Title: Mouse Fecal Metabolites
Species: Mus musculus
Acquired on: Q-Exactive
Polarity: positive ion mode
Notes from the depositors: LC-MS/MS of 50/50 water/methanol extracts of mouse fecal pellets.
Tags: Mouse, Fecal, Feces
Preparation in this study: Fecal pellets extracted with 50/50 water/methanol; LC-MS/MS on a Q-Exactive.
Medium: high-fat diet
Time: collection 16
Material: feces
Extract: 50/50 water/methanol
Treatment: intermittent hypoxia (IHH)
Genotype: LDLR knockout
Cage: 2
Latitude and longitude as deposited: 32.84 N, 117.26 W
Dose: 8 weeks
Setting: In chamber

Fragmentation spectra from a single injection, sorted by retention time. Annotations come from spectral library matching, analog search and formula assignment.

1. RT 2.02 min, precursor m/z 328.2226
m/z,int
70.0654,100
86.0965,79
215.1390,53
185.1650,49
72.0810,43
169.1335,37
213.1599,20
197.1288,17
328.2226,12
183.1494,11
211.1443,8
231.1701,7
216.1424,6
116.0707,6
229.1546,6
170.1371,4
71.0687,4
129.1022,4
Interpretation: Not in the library, but it fragments like diprotin A (CCC(C)C(N)C(=O)N1CCCC1C(=O)NC(C(=O)O)C(C)CC) offset by -14.0157 = -CH2. 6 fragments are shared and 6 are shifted. Formula C16H29N3O4, [M+H]+. Treat the relationship as a lead only.
Fragment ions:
  70.0654 C4H8N+
  72.0810 C4H10N+
  86.0965 C5H12N+
  116.0707 C5H10NO2+
  129.1022 C6H13N2O+ loss of C10H17NO3
  169.1335 C9H17N2O+ loss of C7H13NO3
  183.1494 C10H19N2O+ loss of C6H11NO3
  197.1288 C10H17N2O2+ loss of C6H13NO2
  211.1443 C11H19N2O2+ loss of C5H11NO2
  215.1390 C10H19N2O3+ loss of C6H11NO
  229.1546 C11H21N2O3+ loss of C5H9NO
  328.2226 precursor

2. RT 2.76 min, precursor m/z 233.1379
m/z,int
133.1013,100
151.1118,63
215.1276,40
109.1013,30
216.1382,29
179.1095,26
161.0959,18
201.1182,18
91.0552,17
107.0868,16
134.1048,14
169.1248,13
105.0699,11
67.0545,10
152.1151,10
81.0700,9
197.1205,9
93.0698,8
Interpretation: Ion C11H21O5+, likely [M+H]+ of C11H20O5; structure open.
Candidates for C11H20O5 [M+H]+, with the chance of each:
  3-hydroxyundecanedioic acid, O=C(O)CCCCCCCC(O)CC(=O)O: 0.45
  other: 0.55
Fragment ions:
  67.0545 C5H7+ loss of C6H14O5
  81.0700 C6H9+ loss of C5H12O5
  91.0552 C7H7+ loss of C4H14O5
  93.0698 C7H9+ loss of C4H12O5
  105.0699 C8H9+ loss of C3H12O5
  107.0868 C8H11+ loss of C3H10O5
  109.1013 C8H13+ loss of C3H8O5
  133.1013 C10H13+ loss of CH8O5
  151.1118 C10H15O+ loss of CH6O4
  161.0959 C11H13O+ loss of H8O4
  215.1276 C11H19O4+ loss of H2O

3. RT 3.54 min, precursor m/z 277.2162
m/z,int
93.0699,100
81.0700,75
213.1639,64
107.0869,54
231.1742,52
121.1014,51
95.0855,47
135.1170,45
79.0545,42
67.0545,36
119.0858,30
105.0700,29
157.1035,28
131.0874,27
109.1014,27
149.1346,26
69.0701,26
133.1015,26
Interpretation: Tentative: FA 18:3;O (C18H30O3, [M+H-H2O]+). Belongs to fatty acid.
Fragment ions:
  67.0545 C5H7+
  69.0701 C5H9+
  79.0545 C6H7+ loss of C12H22O2
  81.0700 C6H9+ loss of C12H20O2
  93.0699 C7H9+ loss of C11H20O2
  95.0855 C7H11+ loss of C11H18O2
  105.0700 C8H9+ loss of C10H20O2
  109.1014 C8H13+ loss of C10H16O2
  119.0858 C9H11+ loss of C9H18O2
  121.1014 C9H13+ loss of C9H16O2
  133.1015 C10H13+ loss of C8H16O2
  135.1170 C10H15+ loss of C8H14O2
  231.1742 C16H23O+ loss of C2H6O

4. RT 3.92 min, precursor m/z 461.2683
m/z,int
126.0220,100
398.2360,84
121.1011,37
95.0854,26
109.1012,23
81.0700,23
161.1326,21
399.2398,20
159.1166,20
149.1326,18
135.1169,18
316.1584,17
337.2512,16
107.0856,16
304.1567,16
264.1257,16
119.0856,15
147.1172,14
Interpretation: Composition C22H41N2O6S+; not identified further. Another ion of the same compound would help confirm this.
Fragment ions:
  81.0700 C6H9+
  95.0854 C7H11+
  107.0856 C8H11+
  109.1012 C8H13+
  119.0856 C9H11+
  121.1011 C9H13+
  126.0220 C2H8NO3S+
  135.1169 C10H15+
  147.1172 C11H15+
  149.1326 C11H17+
  159.1166 C12H15+
  161.1326 C12H17+
  264.1257 C11H22NO4S+ loss of C11H19NO2
  304.1567 C14H26NO4S+ loss of C8H15NO2
  316.1584 C15H26NO4S+ loss of C7H15NO2
  398.2360 C21H36NO4S+ loss of CH5NO2

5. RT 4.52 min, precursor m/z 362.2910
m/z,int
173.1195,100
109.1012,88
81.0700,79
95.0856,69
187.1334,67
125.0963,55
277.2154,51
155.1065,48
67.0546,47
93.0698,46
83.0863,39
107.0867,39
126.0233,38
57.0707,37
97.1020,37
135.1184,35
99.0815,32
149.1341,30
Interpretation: Composition C19H40NO5+; not identified further.
Fragment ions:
  57.0707 C4H9+
  67.0546 C5H7+
  81.0700 C6H9+
  83.0863 C6H11+
  93.0698 C7H9+
  95.0856 C7H11+
  97.1020 C7H13+
  99.0815 C6H11O+
  107.0867 C8H11+
  109.1012 C8H13+
  125.0963 C8H13O+
  155.1065 C9H15O2+
  173.1195 C12H15N+•
  187.1334 C10H19O3+ loss of C9H21NO2
  277.2154 C18H29O2+ loss of CH11NO3

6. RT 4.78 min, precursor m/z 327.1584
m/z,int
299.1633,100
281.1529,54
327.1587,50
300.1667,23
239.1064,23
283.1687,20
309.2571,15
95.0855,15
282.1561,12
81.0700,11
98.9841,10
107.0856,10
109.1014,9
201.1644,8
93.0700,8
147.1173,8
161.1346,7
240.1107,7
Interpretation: Composition C20H23O4+; not identified further.
Fragment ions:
  81.0700 C6H9+
  93.0700 C7H9+
  95.0855 C7H11+
  107.0856 C8H11+
  109.1014 C8H13+
  147.1173 C11H15+ loss of C9H8O4
  239.1064 C16H15O2+ loss of C4H8O2
  281.1529 C19H21O2+ loss of CH2O2
  283.1687 C19H23O2+ loss of CO2
  299.1633 C19H23O3+ loss of CO
  327.1587 precursor

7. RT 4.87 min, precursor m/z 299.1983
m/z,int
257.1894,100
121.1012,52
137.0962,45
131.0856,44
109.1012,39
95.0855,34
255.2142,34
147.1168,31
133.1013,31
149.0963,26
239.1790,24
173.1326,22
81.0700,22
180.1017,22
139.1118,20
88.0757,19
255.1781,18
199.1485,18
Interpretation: Composition C18H28NaO2+; not identified further. Likely class: Fatty Acyls. Another ion of the same compound would help confirm this.
Fragment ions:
  81.0700 C6H9+
  95.0855 C7H11+
  109.1012 C8H13+ loss of C10H15NaO2
  121.1012 C9H13+ loss of C9H15NaO2
  131.0856 C10H11+ loss of C8H17NaO2
  133.1013 C10H13+ loss of C8H15NaO2
  137.0962 C9H13O+ loss of C9H15NaO
  139.1118 C9H15O+ loss of C9H13NaO
  147.1168 C11H15+ loss of C7H13NaO2
  149.0963 C10H13O+ loss of C8H15NaO
  173.1326 C13H17+ loss of C5H11NaO2
  199.1485 C15H19+ loss of C3H9NaO2

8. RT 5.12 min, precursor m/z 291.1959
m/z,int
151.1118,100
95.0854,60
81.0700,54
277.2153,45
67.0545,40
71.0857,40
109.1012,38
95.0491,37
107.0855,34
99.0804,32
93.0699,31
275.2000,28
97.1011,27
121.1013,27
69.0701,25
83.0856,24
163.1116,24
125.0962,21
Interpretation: Composition C18H27O3+; not identified further.
Fragment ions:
  67.0545 C5H7+
  69.0701 C5H9+
  71.0857 C5H11+
  81.0700 C6H9+
  83.0856 C6H11+
  93.0699 C7H9+ loss of C11H18O3
  95.0491 C6H7O+ loss of C12H20O2
  95.0854 C7H11+ loss of C11H16O3
  97.1011 C7H13+ loss of C11H14O3
  99.0804 C6H11O+ loss of C12H16O2
  107.0855 C8H11+ loss of C10H16O3
  109.1012 C8H13+ loss of C10H14O3
  121.1013 C9H13+ loss of C9H14O3
  125.0962 C8H13O+ loss of C10H14O2
  151.1118 C10H15O+ loss of C8H12O2
  163.1116 C11H15O+ loss of C7H12O2

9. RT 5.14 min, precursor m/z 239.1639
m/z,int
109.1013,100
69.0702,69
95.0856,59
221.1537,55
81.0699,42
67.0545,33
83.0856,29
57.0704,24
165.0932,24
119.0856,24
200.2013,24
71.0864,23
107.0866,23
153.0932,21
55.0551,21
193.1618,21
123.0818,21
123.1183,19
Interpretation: Level 3: related to the [M+H]+ ion of 1-methyl-4-(6-methylhept-5-en-2-yl)-2,3-dioxabicyclo[2.2.2]oct-5-ene, CC(C)=CCCC(C)C12C=CC(C)(CC1)OO2, with +O -CH2 (+1.9793 Da). 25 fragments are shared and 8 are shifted. Likely C14H22O3, observed as [M+H]+. Treat the relationship as a lead only.
Fragment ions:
  55.0551 C4H7+ loss of C10H16O3
  57.0704 C4H9+ loss of C10H14O3
  67.0545 C5H7+ loss of C9H16O3
  69.0702 C5H9+ loss of C9H14O3
  81.0699 C6H9+ loss of C8H14O3
  83.0856 C6H11+ loss of C8H12O3
  95.0856 C7H11+ loss of C7H12O3
  107.0866 C8H11+ loss of C6H12O3
  109.1013 C8H13+ loss of C6H10O3
  119.0856 C9H11+ loss of C5H12O3
  221.1537 C14H21O2+ loss of H2O

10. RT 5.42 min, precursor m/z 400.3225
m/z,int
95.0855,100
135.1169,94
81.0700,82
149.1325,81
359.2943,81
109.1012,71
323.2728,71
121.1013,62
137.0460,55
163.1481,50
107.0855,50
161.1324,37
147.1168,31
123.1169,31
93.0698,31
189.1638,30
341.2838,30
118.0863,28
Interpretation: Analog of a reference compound (CC(CCC(=O)O)C1CCC2C3CCC4CC(NCC(=O)O)CCC4(C)C3CCC12C); mass difference -34.0055, -H2O2. 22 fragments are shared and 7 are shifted. Formula C26H41NO2, [M+H]+. The scaffold is a hypothesis.
Fragment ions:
  81.0700 C6H9+
  93.0698 C7H9+
  95.0855 C7H11+
  107.0855 C8H11+
  109.1012 C8H13+
  121.1013 C9H13+
  123.1169 C9H15+
  135.1169 C10H15+
  147.1168 C11H15+
  149.1325 C11H17+
  161.1324 C12H17+
  163.1481 C12H19+
  189.1638 C14H21+
  323.2728 C24H35+ loss of C2H7NO2
  341.2838 C24H37O+ loss of C2H5NO
  359.2943 C24H39O2+ loss of C2H3N
